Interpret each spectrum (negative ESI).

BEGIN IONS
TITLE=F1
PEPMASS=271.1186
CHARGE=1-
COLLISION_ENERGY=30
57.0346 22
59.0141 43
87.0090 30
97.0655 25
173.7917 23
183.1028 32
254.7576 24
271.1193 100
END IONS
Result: Ion formula C13H19O6-; adduct and structure open. Confidence 0.99. RT 7.4 min.
Peak assignments: 271.1193 = C13H19O6- (precursor) | 183.1028 = C10H15O3- | 97.0655 = C6H9O- | 87.0090 = C3H3O3- | 59.0141 = C2H3O2- | 57.0346 = C3H5O-

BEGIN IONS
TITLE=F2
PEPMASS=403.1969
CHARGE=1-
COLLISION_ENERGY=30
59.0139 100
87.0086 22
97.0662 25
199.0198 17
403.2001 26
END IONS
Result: Ion formula C19H31O9-; adduct and structure open. Confidence 0.93. RT 7.4 min.
Peak assignments: 403.2001 = C19H31O9- (precursor) | 97.0662 = C6H9O- | 87.0086 = C3H3O3- | 59.0139 = C2H3O2-

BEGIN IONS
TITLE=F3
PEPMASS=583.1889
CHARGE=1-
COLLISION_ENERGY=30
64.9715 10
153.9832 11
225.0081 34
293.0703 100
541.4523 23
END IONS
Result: Unknown. RT 7.4 min.

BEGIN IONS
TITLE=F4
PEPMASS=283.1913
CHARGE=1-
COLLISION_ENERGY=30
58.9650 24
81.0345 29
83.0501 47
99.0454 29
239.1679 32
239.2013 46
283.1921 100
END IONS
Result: Ion formula C16H27O4-; adduct and structure open. Confidence 1.00. RT 7.5 min.
Peak assignments: 283.1921 = C16H27O4- (precursor) | 239.2013 = C15H27O2- | 99.0454 = C5H7O2- | 83.0501 = C5H7O- | 81.0345 = C5H5O-

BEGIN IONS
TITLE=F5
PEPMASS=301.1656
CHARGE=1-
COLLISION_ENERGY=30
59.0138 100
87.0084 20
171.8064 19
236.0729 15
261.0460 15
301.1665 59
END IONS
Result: Ion formula C15H25O6-; adduct and structure open. Confidence 0.95. RT 7.4 min.
Peak assignments: 301.1665 = C15H25O6- (precursor) | 87.0084 = C3H3O3- | 59.0138 = C2H3O2-

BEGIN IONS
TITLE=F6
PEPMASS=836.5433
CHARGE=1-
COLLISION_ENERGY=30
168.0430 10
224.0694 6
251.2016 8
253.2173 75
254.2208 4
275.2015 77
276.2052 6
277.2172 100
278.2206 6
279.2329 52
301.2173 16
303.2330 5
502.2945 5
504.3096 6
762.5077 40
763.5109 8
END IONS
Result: PC 36:6, C44H76NO8P, [M+CH3COO]-; phosphatidylcholine by its class-specific fragments. RT 7.4 min.
Peak assignments: 762.5077 = C43H73NO8P- | 504.3096 = C25H47NO7P- | 502.2945 = C25H45NO7P- | 303.2330 = C20H31O2- | 301.2173 = C20H29O2- | 279.2329 = C18H31O2- | 277.2172 = C18H29O2- | 275.2015 = C18H27O2- | 253.2173 = C16H29O2- | 251.2016 = C16H27O2- | 224.0694 = C7H15NO5P- | 168.0430 = C4H11NO4P-

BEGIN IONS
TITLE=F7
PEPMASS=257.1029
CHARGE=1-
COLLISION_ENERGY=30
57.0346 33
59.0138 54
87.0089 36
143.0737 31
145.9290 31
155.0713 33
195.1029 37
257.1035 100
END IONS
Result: C12H17O6-; most likely C12H18O6 as [M-H]-. No structure assigned. Confidence 0.90. RT 7.4 min.
Peak assignments: 257.1035 = C12H17O6- (precursor) | 195.1029 = C11H15O3- | 155.0713 = C8H11O3- | 87.0089 = C3H3O3- | 59.0138 = C2H3O2- | 57.0346 = C3H5O-

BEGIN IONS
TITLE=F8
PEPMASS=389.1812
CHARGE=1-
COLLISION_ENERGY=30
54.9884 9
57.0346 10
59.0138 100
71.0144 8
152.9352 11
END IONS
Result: Ion formula C18H29O9-; adduct and structure open. Confidence 0.98. RT 7.4 min.
Peak assignments: 71.0144 = C3H3O2- | 59.0138 = C2H3O2- | 57.0346 = C3H5O-

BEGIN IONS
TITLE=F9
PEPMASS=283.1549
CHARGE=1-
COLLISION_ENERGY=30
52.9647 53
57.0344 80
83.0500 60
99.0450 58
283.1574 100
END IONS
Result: Ion formula C15H23O5-; adduct and structure open. Confidence 0.98. RT 7.4 min.
Peak assignments: 283.1574 = C15H23O5- (precursor) | 99.0450 = C5H7O2- | 83.0500 = C5H7O- | 57.0344 = C3H5O-

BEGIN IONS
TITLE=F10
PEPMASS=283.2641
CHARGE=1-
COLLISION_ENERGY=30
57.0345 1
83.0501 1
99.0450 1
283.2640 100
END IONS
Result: Ion formula C18H35O2-; adduct and structure open. Class: Fatty Acyls. Possibly formed in the source. Confidence 0.99. RT 7.5 min.
Peak assignments: 283.2640 = C18H35O2- (precursor) | 99.0450 = C5H7O2- | 83.0501 = C5H7O- | 57.0345 = C3H5O-

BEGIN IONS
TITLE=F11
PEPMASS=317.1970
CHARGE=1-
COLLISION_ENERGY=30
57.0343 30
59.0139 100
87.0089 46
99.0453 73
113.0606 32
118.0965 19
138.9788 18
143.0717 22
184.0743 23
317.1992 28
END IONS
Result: Ion formula C16H29O6-; adduct and structure open. Confidence 0.98. RT 7.4 min.
Peak assignments: 317.1992 = C16H29O6- (precursor) | 184.0743 = C9H12O4-• | 143.0717 = C7H11O3- | 113.0606 = C6H9O2- | 99.0453 = C5H7O2- | 87.0089 = C3H3O3- | 59.0139 = C2H3O2- | 57.0343 = C3H5O-

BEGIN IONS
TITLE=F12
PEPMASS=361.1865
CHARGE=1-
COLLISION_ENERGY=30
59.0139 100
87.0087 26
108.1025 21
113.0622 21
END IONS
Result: Ion formula C17H29O8-; adduct and structure open. Confidence 0.97. RT 7.4 min.
Peak assignments: 87.0087 = C3H3O3- | 59.0139 = C2H3O2-

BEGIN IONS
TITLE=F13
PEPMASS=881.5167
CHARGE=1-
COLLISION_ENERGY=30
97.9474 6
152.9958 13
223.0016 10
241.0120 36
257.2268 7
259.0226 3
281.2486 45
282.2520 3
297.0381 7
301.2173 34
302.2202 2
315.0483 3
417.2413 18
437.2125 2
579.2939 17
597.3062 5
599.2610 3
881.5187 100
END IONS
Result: Lipid: PI 18:1_20:5 (C47H79O13P, [M-H]-). RT 7.4 min.
Peak assignments: 881.5187 = C47H78O13P- (precursor) | 599.2610 = C29H44O11P- | 579.2939 = C27H48O11P- | 437.2125 = C30H29O3- | 417.2413 = C21H38O6P- | 315.0483 = C9H16O10P- | 301.2173 = C20H29O2- | 297.0381 = C9H14O9P- | 281.2486 = C18H33O2- | 259.0226 = C6H12O9P- | 257.2268 = C19H29- | 241.0120 = C6H10O8P- | 223.0016 = C6H8O7P- | 152.9958 = C3H6O5P-

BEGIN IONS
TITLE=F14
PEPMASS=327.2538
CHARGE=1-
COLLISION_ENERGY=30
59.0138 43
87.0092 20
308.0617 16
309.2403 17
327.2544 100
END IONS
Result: Ion formula C19H35O4-; adduct and structure open. Confidence 0.99. RT 7.4 min.
Peak assignments: 327.2544 = C19H35O4- (precursor) | 87.0092 = C3H3O3- | 59.0138 = C2H3O2-

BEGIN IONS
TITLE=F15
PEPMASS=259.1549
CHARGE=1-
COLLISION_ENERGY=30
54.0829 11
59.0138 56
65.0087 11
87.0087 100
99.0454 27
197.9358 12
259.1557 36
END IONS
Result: Ion formula C13H23O5-; adduct and structure open. Confidence 1.00. RT 7.4 min.
Peak assignments: 259.1557 = C13H23O5- (precursor) | 99.0454 = C5H7O2- | 87.0087 = C3H3O3- | 59.0138 = C2H3O2-

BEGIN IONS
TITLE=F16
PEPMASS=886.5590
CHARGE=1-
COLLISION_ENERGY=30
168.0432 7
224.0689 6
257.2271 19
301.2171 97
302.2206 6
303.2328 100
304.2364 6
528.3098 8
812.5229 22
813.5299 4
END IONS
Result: Lipid: PC 20:4_20:5 (C48H78NO8P, [M+CH3COO]-). RT 7.5 min.
Peak assignments: 812.5229 = C47H75NO8P- | 528.3098 = C27H47NO7P- | 303.2328 = C20H31O2- | 301.2171 = C20H29O2- | 257.2271 = C19H29- | 224.0689 = C7H15NO5P- | 168.0432 = C4H11NO4P-

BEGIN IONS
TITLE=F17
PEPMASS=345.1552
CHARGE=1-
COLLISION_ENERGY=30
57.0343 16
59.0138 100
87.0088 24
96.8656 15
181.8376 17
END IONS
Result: Ion formula C16H25O8-; adduct and structure open. Confidence 0.97. RT 7.4 min.
Peak assignments: 87.0088 = C3H3O3- | 59.0138 = C2H3O2- | 57.0343 = C3H5O-

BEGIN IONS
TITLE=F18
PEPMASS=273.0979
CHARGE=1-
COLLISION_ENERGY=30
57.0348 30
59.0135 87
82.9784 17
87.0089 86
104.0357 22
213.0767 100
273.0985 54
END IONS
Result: Ion formula C12H17O7-; adduct and structure open. Confidence 0.99. RT 7.4 min.
Peak assignments: 273.0985 = C12H17O7- (precursor) | 213.0767 = C10H13O5- | 87.0089 = C3H3O3- | 59.0135 = C2H3O2- | 57.0348 = C3H5O-

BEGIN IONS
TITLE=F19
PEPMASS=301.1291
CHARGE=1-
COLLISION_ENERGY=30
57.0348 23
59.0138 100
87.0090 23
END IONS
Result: Ion formula C14H21O7-; adduct and structure open. Confidence 0.98. RT 7.4 min.
Peak assignments: 87.0090 = C3H3O3- | 59.0138 = C2H3O2- | 57.0348 = C3H5O-

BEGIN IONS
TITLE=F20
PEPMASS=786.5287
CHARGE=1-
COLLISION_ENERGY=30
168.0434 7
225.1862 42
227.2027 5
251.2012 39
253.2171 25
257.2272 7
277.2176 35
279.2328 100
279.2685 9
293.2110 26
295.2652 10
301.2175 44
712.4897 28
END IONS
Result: phosphatidylcholine; PC 32:3; C40H74NO8P; [M+CH3COO]-. RT 7.4 min.
Peak assignments: 301.2175 = C20H29O2- | 279.2685 = C19H35O- | 279.2328 = C18H31O2- | 277.2176 = C18H29O2- | 257.2272 = C19H29- | 253.2171 = C16H29O2- | 251.2012 = C16H27O2- | 225.1862 = C14H25O2- | 168.0434 = C4H11NO4P-

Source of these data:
Source: Caenorhabditis elegans
Acquired on: Thermo Orbitrap ID-X Tribrid
Study design: Lipidomics of C. elegans comparing wild type, osm-8 null mutants and osm-8; ptr-23 double mutants grown under isotonic conditions. The study asks how skin-expressed osm-8 and ptr-23 alter lysosomal lipids such as BMP.
Sample metadata: genotype: wild type; method: negative mode lipidomics, C18; material: whole worms (day 1 adults); time: day 1 adult; medium: NGM plates with OP50, 51 mM NaCl
Study: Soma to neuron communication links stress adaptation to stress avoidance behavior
